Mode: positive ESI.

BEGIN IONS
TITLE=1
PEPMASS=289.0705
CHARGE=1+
90.977 16
121.028 8 C7H5O2+
153.195 6
166.191 6
189.054 8 C11H9O3+
205.050 13 C11H9O4+
214.001 6
216.042 11 C12H8O4+•
217.048 6 C12H9O4+
220.934 11
235.183 6
243.065 18 C14H11O4+
263.288 7
271.059 19 C15H11O5+
289.070 100 C15H13O6+ precursor
END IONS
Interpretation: Ion formula C15H13O6+; adduct and structure open. Confidence 0.99. Retention time: 92 s.

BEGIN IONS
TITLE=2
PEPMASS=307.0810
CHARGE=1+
187.039 4 C11H7O3+
205.050 8 C11H9O4+
215.069 7 C13H11O3+
216.042 4
217.048 5
231.066 7 C13H11O4+
235.060 32 C12H11O5+
243.065 8 C14H11O4+
271.059 15 C15H11O5+
289.071 100 C15H13O6+
307.083 5 C15H15O7+ precursor
END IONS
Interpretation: Ion C15H15O7+, likely [M+H]+ of C15H14O7; structure open. Confidence 0.92. Retention time: 95 s.

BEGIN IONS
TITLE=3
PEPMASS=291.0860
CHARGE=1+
101.003 12
205.049 62 C11H9O4+
221.162 5
231.067 100 C13H11O4+
245.080 9 C14H13O4+
249.064 10
291.086 77 C15H15O6+ precursor
END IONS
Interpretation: Ion C15H15O6+, likely [M+H]+ of C15H14O6; structure open. Confidence 0.95. Retention time: 86 s.

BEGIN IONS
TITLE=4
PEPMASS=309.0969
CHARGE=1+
74.931 6
84.960 9
101.003 42
152.946 8
170.955 11
180.985 4
188.965 6
192.911 10
205.049 43 C11H9O4+
210.923 4
230.959 9
231.065 97 C13H11O4+
245.081 9 C14H13O4+
248.901 6
291.086 100 C15H15O6+
END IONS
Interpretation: Ion C15H17O7+, likely [M+H]+ of C15H16O7; structure open. Confidence 0.92. Retention time: 89 s.

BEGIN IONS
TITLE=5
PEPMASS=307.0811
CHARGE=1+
52.958 2
115.921 2
205.049 17 C11H9O4+
219.028 2
220.035 4
231.065 13 C13H11O4+
233.043 2
235.060 100 C12H11O5+
247.025 5 C12H7O6+
259.060 2
261.111 3
289.070 8 C15H13O6+
289.106 7
307.080 18 C15H15O7+ precursor
END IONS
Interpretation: Tentative composition C15H15O7+. Confidence 0.64. Retention time: 85 s.

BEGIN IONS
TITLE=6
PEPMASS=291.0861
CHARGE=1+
61.029 1
87.044 2
101.003 4
101.122 2
189.055 2
203.070 5 C12H11O3+
205.049 53 C11H9O4+
217.085 4
221.118 2
229.049 3
229.768 2
231.065 100 C13H11O4+
245.081 14 C14H13O4+
249.076 2
273.075 13 C15H13O5+
291.086 90 C15H15O6+ precursor
END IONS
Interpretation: Ion formula C15H15O6+; adduct and structure open. Confidence 1.00. Retention time: 113 s.

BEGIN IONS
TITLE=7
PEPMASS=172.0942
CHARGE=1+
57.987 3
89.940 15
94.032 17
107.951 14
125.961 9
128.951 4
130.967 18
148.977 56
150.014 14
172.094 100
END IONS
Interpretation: No confident match or formula. Retention time: 121 s.

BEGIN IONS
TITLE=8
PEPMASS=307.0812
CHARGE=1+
63.077 2
91.919 2
203.070 5 C12H11O3+
205.049 92 C11H9O4+
217.049 4 C12H9O4+
219.064 5 C12H11O4+
229.050 2
230.057 6
231.065 80 C13H11O4+
243.064 14 C14H11O4+
247.060 3
259.059 9 C14H11O5+
261.076 3
271.059 6 C15H11O5+
289.070 21 C15H13O6+
307.081 100 C15H15O7+ precursor
END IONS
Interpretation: Ion C15H15O7+, likely [M+H]+ of C15H14O7; structure open. Confidence 0.95. Retention time: 103 s.
Possible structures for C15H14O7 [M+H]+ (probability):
Cc1cc(=O)c2c(O)c3c(cc2o1)OCC1(O)COC3C1O 12%
Cc1cc(=O)c2c(O)c3c(cc2o1)OCC(O)(CO)C1OC31 (in silico) 8%
other 80%

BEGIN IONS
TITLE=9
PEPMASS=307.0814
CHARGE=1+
76.097 5
184.884 5
187.114 5
189.055 7 C11H9O3+
205.050 10 C11H9O4+
215.071 9 C13H11O3+
217.049 31 C12H9O4+
231.065 10 C13H11O4+
233.081 11 C13H13O4+
243.065 34 C14H11O4+
261.075 100 C14H13O5+
289.070 75 C15H13O6+
302.753 5
307.080 20 C15H15O7+ precursor
END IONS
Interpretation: Ion C15H15O7+, likely [M+H]+ of C15H14O7; structure open. Confidence 0.96. Retention time: 108 s.

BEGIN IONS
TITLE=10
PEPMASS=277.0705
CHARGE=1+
85.052 3
93.118 3
115.059 3
203.070 13 C12H11O3+
217.049 57 C12H9O4+
231.065 100 C13H11O4+
249.075 4 C13H13O5+
259.060 26 C14H11O5+
277.070 67 C14H13O6+ precursor
END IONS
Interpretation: Tentative composition C14H13O6+. Confidence 0.77. Retention time: 115 s.

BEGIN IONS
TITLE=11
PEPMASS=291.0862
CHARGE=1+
101.003 11
106.907 5
198.194 5
203.070 9 C12H11O3+
231.030 8 C12H7O5+
231.066 39 C13H11O4+
273.075 28 C15H13O5+
291.086 100 C15H15O6+ precursor
END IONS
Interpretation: Ion C15H15O6+, likely [M+H]+ of C15H14O6; structure open. Confidence 0.94. Retention time: 111 s.
Possible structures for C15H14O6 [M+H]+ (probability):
Plumericin, CC=C1C(=O)OC23C=CC4C(C(=O)OC)=COC(OC12)C43 37%
other 63%

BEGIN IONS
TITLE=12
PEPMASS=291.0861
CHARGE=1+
57.940 5
62.938 5
92.003 7
101.003 13
116.908 6
189.055 8 C11H9O3+
205.049 61 C11H9O4+
217.049 7 C12H9O4+
217.084 6
229.049 8 C13H9O4+
231.065 100 C13H11O4+
245.081 23 C14H13O4+
253.267 6
273.076 9 C15H13O5+
291.086 100 C15H15O6+ precursor
END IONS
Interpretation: Ion C15H15O6+, likely [M+H]+ of C15H14O6; structure open. Confidence 0.94. Retention time: 116 s.

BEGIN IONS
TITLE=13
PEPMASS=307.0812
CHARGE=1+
59.896 2
70.986 2
189.055 10 C11H9O3+
204.042 6
205.049 12 C11H9O4+
231.066 8 C13H11O4+
261.076 100 C14H13O5+
289.071 22 C15H13O6+
307.081 8 C15H15O7+ precursor
END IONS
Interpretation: Ion C15H15O7+, likely [M+H]+ of C15H14O7; structure open. Confidence 0.95. Retention time: 122 s.

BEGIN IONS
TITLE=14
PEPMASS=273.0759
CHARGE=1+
84.960 2
189.055 10 C11H9O3+
195.029 2 C9H7O5+
195.948 4
203.070 12 C12H11O3+
205.049 7 C11H9O4+
213.959 2
216.041 16 C12H8O4+•
217.050 8 C12H9O4+
217.085 11 C13H13O3+
227.070 5 C14H11O3+
229.049 6 C13H9O4+
230.057 3
231.065 10 C13H11O4+
243.065 3 C14H11O4+
245.080 31 C14H13O4+
255.065 3 C15H11O4+
273.075 100 C15H13O5+ precursor
END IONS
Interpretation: Ion formula C15H13O5+; adduct and structure open. Confidence 1.00. Retention time: 124 s.

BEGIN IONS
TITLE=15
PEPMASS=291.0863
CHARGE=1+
61.029 2
63.017 1
79.022 3
87.044 3
101.004 1
203.070 4 C12H11O3+
205.049 49 C11H9O4+
229.048 2
231.065 100 C13H11O4+
245.081 9 C14H13O4+
253.789 2
273.075 5 C15H13O5+
291.086 74 C15H15O6+ precursor
END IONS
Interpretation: Ion formula C15H15O6+; adduct and structure open. Confidence 1.00. Retention time: 94 s.

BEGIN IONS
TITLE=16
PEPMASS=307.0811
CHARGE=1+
164.885 7
205.049 19 C11H9O4+
219.066 7 C12H11O4+
231.064 22 C13H11O4+
243.065 14 C14H11O4+
261.076 14 C14H13O5+
271.060 17 C15H11O5+
289.070 100 C15H13O6+
307.081 30 C15H15O7+ precursor
END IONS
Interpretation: Ion C15H15O7+, likely [M+H]+ of C15H14O7; structure open. Confidence 0.92. Retention time: 100 s.

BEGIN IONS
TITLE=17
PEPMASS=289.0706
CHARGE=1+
79.022 10
90.977 16
132.904 5
140.068 6
189.053 9
203.069 14 C12H11O3+
205.049 11 C11H9O4+
216.042 11 C12H8O4+•
229.047 7
231.065 13 C13H11O4+
243.064 16 C14H11O4+
271.059 18 C15H11O5+
289.070 100 C15H13O6+ precursor
END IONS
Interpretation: Ion formula C15H13O6+; adduct and structure open. Confidence 0.99. Retention time: 99 s.

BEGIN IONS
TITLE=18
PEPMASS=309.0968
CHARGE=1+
84.960 5
87.045 2
101.003 20
152.945 2
170.955 5
174.900 3
188.965 2
192.910 2
203.070 3
205.049 50 C11H9O4+
230.959 6
231.065 98 C13H11O4+
243.145 2
245.080 8 C14H13O4+
248.901 4
266.910 2
273.075 5 C15H13O5+
291.086 100 C15H15O6+
END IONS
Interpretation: Ion C15H17O7+, likely [M+H]+ of C15H16O7; structure open. Confidence 0.92. Retention time: 86 s.

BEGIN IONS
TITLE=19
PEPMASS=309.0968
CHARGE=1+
84.960 2
87.044 2
92.005 2
101.003 10
152.944 1
170.956 2
192.910 2
203.069 2
205.049 38 C11H9O4+
217.086 2
230.960 3
231.065 83 C13H11O4+
245.081 5 C14H13O4+
248.900 2
248.968 1
266.910 1
273.075 5 C15H13O5+
291.086 100 C15H15O6+
END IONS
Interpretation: Ion C15H17O7+, likely [M+H]+ of C15H16O7; structure open. Confidence 0.92. Retention time: 95 s.

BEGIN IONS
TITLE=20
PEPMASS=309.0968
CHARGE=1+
70.055 5
84.960 12
101.003 32
170.956 6
174.899 6
192.910 10
196.198 5
205.049 42 C11H9O4+
230.960 8
231.065 87 C13H11O4+
237.039 20 C11H9O6+
245.080 9 C14H13O4+
248.900 10
266.910 10
273.075 6 C15H13O5+
287.922 5
291.086 100 C15H15O6+
309.097 21 C15H17O7+ precursor
END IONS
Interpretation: Ion C15H17O7+, likely [M+H]+ of C15H16O7; structure open. Confidence 0.91. Retention time: 113 s.

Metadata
MS platform: LTQ Orbitrap
Preparation in this study: Pure compounds analysed by LC-MS/MS on an LTQ Orbitrap in positive ion mode.
Study design: A set of pure natural compounds isolated from various plant species by a company, run as standards for MS/MS spectral library building. No experimental comparison is designed.
This injection: run type: standard; method: LTQ Orbitrap, positive mode; material: pure plant-isolated natural compound
Title: MSMS-Chooser-[PF078-Stds-01]
